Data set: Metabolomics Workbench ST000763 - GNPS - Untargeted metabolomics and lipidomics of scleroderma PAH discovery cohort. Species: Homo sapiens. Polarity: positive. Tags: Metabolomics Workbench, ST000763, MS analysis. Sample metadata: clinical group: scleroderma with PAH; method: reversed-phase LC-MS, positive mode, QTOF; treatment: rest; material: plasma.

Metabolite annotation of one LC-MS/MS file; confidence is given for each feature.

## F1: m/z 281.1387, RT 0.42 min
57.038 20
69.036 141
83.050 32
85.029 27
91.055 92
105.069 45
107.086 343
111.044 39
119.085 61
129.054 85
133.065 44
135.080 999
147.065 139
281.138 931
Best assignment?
The ion is C15H21O5+.
Peak assignments: 281.138 = C15H21O5+ (precursor) | 147.065 = C6H11O4+ | 135.080 = C9H11O+ | 133.065 = C9H9O+ | 129.054 = C6H9O3+ | 119.085 = C9H11+ | 107.086 = C8H11+ | 105.069 = C8H9+ | 91.055 = C7H7+

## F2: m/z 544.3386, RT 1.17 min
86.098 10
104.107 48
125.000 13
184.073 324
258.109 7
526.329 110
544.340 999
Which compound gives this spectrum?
Fragments are those of a lysophosphatidylcholine. Mass fits LPC 20:4, C28H50NO7P, as [M+H]+.
Peak assignments: 544.340 = C28H51NO7P+ (precursor) | 526.329 = C28H49NO6P+ | 184.073 = C5H15NO4P+ | 125.000 = C2H6O4P+ | 104.107 = C5H14NO+

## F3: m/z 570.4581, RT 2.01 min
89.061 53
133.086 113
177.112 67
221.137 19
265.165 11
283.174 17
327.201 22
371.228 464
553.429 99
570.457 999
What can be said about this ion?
Ion C29H64NO9+, likely [M+NH4]+ of C29H60O9; structure open. Likely class: Organooxygen compounds.
Ranked candidates for C29H60O9 [M+NH4]+: 0.23 CCCCCCCCCCCC(C)OCCOCCOCCOCCOCCOCCOCCOCCO | 0.06 CCCCCCCCCCCCCOCCOCCOCCOCCOCCOCCOCCOCCO | 0.03 CCCCCCC(CCCCCC)OCCOCCOCCOCCOCCOCCOCCOCCO (in silico) | 0.68 none of these
Peak assignments: 570.457 = C29H64NO9+ (precursor) | 553.429 = C29H61O9+ | 371.228 = C16H35O9+ | 327.201 = C14H31O8+ | 221.137 = C10H21O5+ | 177.112 = C8H17O4+ | 133.086 = C6H13O3+ | 89.061 = C4H9O2+

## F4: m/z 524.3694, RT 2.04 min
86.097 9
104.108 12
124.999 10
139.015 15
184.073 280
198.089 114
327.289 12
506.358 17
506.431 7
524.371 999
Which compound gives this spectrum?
Lipid: LPC 18:0 (C26H54NO7P, [M+H]+).
Peak assignments: 524.371 = C26H55NO7P+ (precursor) | 506.358 = C26H53NO6P+ | 327.289 = C20H39O3+ | 198.089 = C6H17NO4P+ | 184.073 = C5H15NO4P+ | 139.015 = C3H8O4P+ | 104.108 = C5H14NO+

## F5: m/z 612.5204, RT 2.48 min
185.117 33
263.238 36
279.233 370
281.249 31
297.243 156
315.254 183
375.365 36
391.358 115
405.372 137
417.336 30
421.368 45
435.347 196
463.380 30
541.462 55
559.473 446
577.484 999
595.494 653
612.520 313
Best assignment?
Ion C36H70NO6+, likely [M+NH4]+ of C36H66O6; structure open.
Peak assignments: 612.520 = C36H70NO6+ (precursor) | 595.494 = C36H67O6+ | 577.484 = C36H65O5+ | 559.473 = C36H63O4+ | 541.462 = C36H61O3+ | 421.368 = C27H49O3+ | 405.372 = C27H49O2+ | 391.358 = C26H47O2+ | 315.254 = C18H35O4+ | 297.243 = C18H33O3+ | 279.233 = C18H31O2+

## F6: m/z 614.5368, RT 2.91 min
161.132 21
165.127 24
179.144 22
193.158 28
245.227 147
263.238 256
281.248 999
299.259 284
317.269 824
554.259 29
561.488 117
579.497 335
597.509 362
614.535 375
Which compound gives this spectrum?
Ion C36H72NO6+, likely [M+NH4]+ of C36H68O6; structure open.
Peak assignments: 614.535 = C36H72NO6+ (precursor) | 597.509 = C36H69O6+ | 579.497 = C36H67O5+ | 561.488 = C36H65O4+ | 317.269 = C18H37O4+ | 299.259 = C18H35O3+ | 281.248 = C18H33O2+ | 263.238 = C18H31O+ | 245.227 = C18H29+

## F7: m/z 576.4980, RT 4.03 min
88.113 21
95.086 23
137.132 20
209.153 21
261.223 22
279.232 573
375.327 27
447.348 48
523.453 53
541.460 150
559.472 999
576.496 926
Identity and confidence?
Ion C36H66NO4+, likely [M+NH4]+ of C36H62O4; structure open. Likely class: Fatty Acyls.
Peak assignments: 576.496 = C36H66NO4+ (precursor) | 559.472 = C36H63O4+ | 541.460 = C36H61O3+ | 523.453 = C36H59O2+ | 447.348 = C28H47O4+ | 279.232 = C18H31O2+

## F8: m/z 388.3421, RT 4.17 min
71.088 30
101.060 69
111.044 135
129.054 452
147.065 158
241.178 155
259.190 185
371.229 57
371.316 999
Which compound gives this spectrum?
The ion is C22H46NO4+. Likely class: Fatty Acyls.
Peak assignments: 371.316 = C22H43O4+ | 259.190 = C14H27O4+ | 147.065 = C6H11O4+ | 129.054 = C6H9O3+ | 111.044 = C6H7O2+ | 101.060 = C5H9O2+

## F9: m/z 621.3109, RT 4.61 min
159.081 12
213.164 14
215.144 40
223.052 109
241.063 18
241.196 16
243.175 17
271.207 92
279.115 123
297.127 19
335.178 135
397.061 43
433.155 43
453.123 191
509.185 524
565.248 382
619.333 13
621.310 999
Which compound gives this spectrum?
Ion C33H51O7P2+, likely [M+H]+ of C33H50O7P2; structure open. Likely class: Benzene and substituted derivatives.
Ranked candidates for C33H50O7P2 [M+H]+: 0.30 CC(C)(C)c1ccc(OP2OCC3(CO2)COP(=O)(Oc2ccc(C(C)(C)C)cc2C(C)(C)C)OC3)c(C(C)(C)C)c1 | 0.04 CC(C)(C)c1ccc(OP2(=O)OCC3(CO2)COP(=O)(c2ccc(C(C)(C)C)cc2C(C)(C)C)OC3)c(C(C)(C)C)c1 (in silico) | 0.66 none of these
Peak assignments: 621.310 = C33H51O7P2+ (precursor) | 565.248 = C29H43O7P2+ | 509.185 = C25H35O7P2+ | 453.123 = C21H27O7P2+ | 433.155 = C19H31O7P2+ | 397.061 = C17H19O7P2+ | 271.207 = C19H27O+ | 223.052 = C11H12O3P+ | 215.144 = C15H19O+

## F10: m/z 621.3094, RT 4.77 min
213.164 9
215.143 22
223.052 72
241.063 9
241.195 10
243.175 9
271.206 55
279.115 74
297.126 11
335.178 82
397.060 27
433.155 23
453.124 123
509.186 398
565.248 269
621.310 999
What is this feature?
Ion C33H51O7P2+, likely [M+H]+ of C33H50O7P2; structure open. Likely class: Benzene and substituted derivatives.
Ranked candidates for C33H50O7P2 [M+H]+: 0.30 CC(C)(C)c1ccc(OP2OCC3(CO2)COP(=O)(Oc2ccc(C(C)(C)C)cc2C(C)(C)C)OC3)c(C(C)(C)C)c1 | 0.04 CC(C)(C)c1ccc(OP2(=O)OCC3(CO2)COP(=O)(c2ccc(C(C)(C)C)cc2C(C)(C)C)OC3)c(C(C)(C)C)c1 (in silico) | 0.66 none of these
Peak assignments: 621.310 = C33H51O7P2+ (precursor) | 565.248 = C29H43O7P2+ | 509.186 = C25H35O7P2+ | 453.124 = C21H27O7P2+ | 433.155 = C19H31O7P2+ | 397.060 = C17H19O7P2+ | 271.206 = C19H27O+ | 223.052 = C11H12O3P+ | 215.143 = C15H19O+

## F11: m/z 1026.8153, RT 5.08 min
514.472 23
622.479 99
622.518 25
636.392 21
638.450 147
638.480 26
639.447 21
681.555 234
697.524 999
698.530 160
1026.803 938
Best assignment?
No annotation.

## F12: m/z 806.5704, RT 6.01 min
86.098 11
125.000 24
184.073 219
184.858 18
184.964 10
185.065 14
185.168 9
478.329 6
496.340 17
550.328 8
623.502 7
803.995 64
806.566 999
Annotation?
phosphatidylcholine; PC 38:6; C46H80NO8P; [M+H]+.
Peak assignments: 806.566 = C46H81NO8P+ (precursor) | 184.073 = C5H15NO4P+ | 125.000 = C2H6O4P+

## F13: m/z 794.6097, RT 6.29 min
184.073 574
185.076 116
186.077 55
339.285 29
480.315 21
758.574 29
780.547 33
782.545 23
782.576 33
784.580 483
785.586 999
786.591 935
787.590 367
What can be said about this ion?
ether phosphatidylcholine; PC O-38:5; C46H84NO7P; [M+H]+.
Peak assignments: 184.073 = C5H15NO4P+

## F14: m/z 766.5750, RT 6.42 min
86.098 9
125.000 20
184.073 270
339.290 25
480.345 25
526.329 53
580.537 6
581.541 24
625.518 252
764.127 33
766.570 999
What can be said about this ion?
Lipid: PC O-36:5 (C44H80NO7P, [M+H]+).
Peak assignments: 766.570 = C44H81NO7P+ (precursor) | 526.329 = C28H49NO6P+ | 480.345 = C24H51NO6P+ | 339.290 = C21H39O3+ | 184.073 = C5H15NO4P+ | 125.000 = C2H6O4P+

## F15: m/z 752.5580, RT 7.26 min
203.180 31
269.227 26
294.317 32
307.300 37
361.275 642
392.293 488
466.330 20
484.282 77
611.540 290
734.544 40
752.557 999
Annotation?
[M+H]+ of PE O-38:5, C43H78NO7P.
Peak assignments: 752.557 = C43H79NO7P+ (precursor) | 734.544 = C43H77NO6P+ | 611.540 = C41H71O3+ | 484.282 = C25H43NO6P+ | 361.275 = C23H37O3+ | 307.300 = C21H39O+ | 294.317 = C20H40N+ | 269.227 = C20H29+ | 203.180 = C15H23+

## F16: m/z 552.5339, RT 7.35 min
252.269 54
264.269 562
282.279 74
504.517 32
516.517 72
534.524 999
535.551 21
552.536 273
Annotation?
Lipid: Cer 18:1;O2/17:0 (C35H69NO3, [M+H]+).
Peak assignments: 552.536 = C35H70NO3+ (precursor) | 534.524 = C35H68NO2+ | 516.517 = C35H66NO+ | 282.279 = C18H36NO+ | 264.269 = C18H34N+ | 252.269 = C17H34N+

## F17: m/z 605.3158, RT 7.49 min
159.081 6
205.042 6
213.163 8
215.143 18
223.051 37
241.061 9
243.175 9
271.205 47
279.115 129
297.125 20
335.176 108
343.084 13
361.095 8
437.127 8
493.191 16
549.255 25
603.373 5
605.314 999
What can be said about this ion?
Level 2: Bis (2,4-di-tert-butylphenyl) pentaerythritol diphosphite | C33H50O6P2 | [M+H]+ | c1(C(C)(C)C)ccc(OP2OCC3(COP(Oc4ccc(C(C)(C)C)cc4C(C)(C)C)OC3)CO2)c(C(C)(C)C)c1.
Peak assignments: 605.314 = C33H51O6P2+ (precursor) | 279.115 = C15H20O3P+ | 271.205 = C19H27O+ | 243.175 = C17H23O+ | 215.143 = C15H19O+ | 213.163 = C16H21+ | 159.081 = C11H11O+

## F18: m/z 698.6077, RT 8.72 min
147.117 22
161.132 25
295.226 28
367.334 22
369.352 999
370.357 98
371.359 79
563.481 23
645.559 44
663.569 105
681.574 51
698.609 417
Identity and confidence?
Ion C45H80NO4+, likely [M+NH4]+ of C45H76O4; structure open. Likely class: Steroids and steroid derivatives.
Peak assignments: 698.609 = C45H80NO4+ (precursor) | 663.569 = C45H75O3+ | 645.559 = C45H73O2+ | 369.352 = C27H45+

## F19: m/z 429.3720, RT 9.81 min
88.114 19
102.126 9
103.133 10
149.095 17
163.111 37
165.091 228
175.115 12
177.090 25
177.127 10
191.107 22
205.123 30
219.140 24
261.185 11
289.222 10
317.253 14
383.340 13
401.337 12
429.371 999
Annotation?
The ion is C29H49O2+. Likely class: Prenol lipids.
Ranked candidates for C29H48O2 [M+H]+: 0.26 Cc1c(C)c2c(c(C)c1O)CCC(C)(C=CCC(C)CCCC(C)CCCC(C)C)O2 | 0.74 none of these
Peak assignments: 429.371 = C29H49O2+ (precursor) | 261.185 = C17H25O2+ | 205.123 = C13H17O2+ | 191.107 = C12H15O2+ | 177.127 = C12H17O+ | 177.090 = C11H13O2+ | 165.091 = C10H13O2+ | 163.111 = C11H15O+ | 149.095 = C10H13O+

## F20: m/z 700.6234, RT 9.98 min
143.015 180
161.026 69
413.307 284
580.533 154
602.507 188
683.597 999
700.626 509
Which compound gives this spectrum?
No annotation.

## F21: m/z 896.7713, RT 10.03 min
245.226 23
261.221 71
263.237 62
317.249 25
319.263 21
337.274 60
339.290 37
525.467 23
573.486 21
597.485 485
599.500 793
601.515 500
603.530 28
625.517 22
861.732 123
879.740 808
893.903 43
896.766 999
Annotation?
Lipid: TG 54:6 (C57H98O6, [M+NH4]+).
Peak assignments: 896.766 = C57H102NO6+ (precursor) | 879.740 = C57H99O6+ | 861.732 = C57H97O5+ | 599.500 = C39H67O4+ | 597.485 = C39H65O4+ | 339.290 = C21H39O3+ | 337.274 = C21H37O3+ | 263.237 = C18H31O+ | 261.221 = C18H29O+

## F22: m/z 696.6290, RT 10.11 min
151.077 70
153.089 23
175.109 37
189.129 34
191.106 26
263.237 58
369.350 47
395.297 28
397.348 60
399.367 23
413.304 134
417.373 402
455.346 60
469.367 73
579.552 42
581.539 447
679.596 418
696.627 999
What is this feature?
No confident match or formula.

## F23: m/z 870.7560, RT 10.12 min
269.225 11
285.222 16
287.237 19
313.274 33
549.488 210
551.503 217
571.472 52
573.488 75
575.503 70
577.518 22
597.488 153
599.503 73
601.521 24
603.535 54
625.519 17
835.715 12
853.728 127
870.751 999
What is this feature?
Level 3: TG 52:5 | C55H96O6 | [M+NH4]+. Sum composition; the individual chains are not resolved.
Peak assignments: 870.751 = C55H100NO6+ (precursor) | 853.728 = C55H97O6+ | 835.715 = C55H95O5+ | 625.519 = C41H69O4+ | 603.535 = C39H71O4+ | 601.521 = C39H69O4+ | 599.503 = C39H67O4+ | 597.488 = C39H65O4+ | 577.518 = C37H69O4+ | 575.503 = C37H67O4+ | 573.488 = C37H65O4+ | 571.472 = C37H63O4+ | 551.503 = C35H67O4+ | 549.488 = C35H65O4+ | 313.274 = C19H37O3+ | 287.237 = C20H31O+ | 285.222 = C20H29O+ | 269.225 = C20H29+

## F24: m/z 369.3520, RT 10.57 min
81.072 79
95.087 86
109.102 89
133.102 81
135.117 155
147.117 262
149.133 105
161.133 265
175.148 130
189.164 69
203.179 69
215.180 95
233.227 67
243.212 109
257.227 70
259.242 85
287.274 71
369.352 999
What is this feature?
The ion is C27H45+. Likely class: Steroids and steroid derivatives. May be an in-source fragment.
Peak assignments: 369.352 = C27H45+ (precursor) | 287.274 = C21H35+ | 259.242 = C19H31+ | 257.227 = C19H29+ | 243.212 = C18H27+ | 233.227 = C17H29+ | 215.180 = C16H23+ | 203.179 = C15H23+ | 189.164 = C14H21+ | 175.148 = C13H19+ | 161.133 = C12H17+ | 149.133 = C11H17+ | 147.117 = C11H15+ | 135.117 = C10H15+ | 133.102 = C10H13+ | 109.102 = C8H13+ | 95.087 = C7H11+

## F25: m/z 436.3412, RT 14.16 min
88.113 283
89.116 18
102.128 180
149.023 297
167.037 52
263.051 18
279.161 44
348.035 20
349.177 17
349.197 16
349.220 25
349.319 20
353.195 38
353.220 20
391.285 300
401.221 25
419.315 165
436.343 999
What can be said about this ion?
The ion is C26H46NO4+. Likely class: Benzene and substituted derivatives.
Peak assignments: 436.343 = C26H46NO4+ (precursor) | 419.315 = C26H43O4+ | 391.285 = C24H39O4+ | 279.161 = C16H23O4+ | 149.023 = C8H5O3+
